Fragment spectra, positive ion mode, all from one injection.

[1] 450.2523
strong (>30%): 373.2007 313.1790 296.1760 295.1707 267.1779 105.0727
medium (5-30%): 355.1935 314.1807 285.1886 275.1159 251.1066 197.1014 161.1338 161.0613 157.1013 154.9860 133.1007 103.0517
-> Composition C24H36NO7+; not identified further. Likely class: Naphthofurans. tR 214 s.

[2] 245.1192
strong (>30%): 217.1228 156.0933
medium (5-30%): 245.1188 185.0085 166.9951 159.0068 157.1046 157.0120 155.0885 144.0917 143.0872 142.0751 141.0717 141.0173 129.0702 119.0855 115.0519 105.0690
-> Composition C15H17O3+; not identified further. tR 167 s.

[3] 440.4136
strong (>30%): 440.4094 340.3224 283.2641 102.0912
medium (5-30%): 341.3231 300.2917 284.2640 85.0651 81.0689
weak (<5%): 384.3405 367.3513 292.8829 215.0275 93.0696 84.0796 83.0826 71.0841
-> Ion C27H54NO3+, likely [M+H]+ of C27H53NO3; structure open. tR 243 s.
Chance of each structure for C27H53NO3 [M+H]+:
- CCCCCCCCCCCCCCCC(=O)OCCN1C(C)(C)CC(O)CC1(C)C (in silico): 0.20
- none of these: 0.80

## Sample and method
Acquired on: Maxis II HD Bruker q-TOF
Study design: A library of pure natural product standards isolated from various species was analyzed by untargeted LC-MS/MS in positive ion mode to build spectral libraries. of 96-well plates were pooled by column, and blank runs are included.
Run details: run type: standard
Data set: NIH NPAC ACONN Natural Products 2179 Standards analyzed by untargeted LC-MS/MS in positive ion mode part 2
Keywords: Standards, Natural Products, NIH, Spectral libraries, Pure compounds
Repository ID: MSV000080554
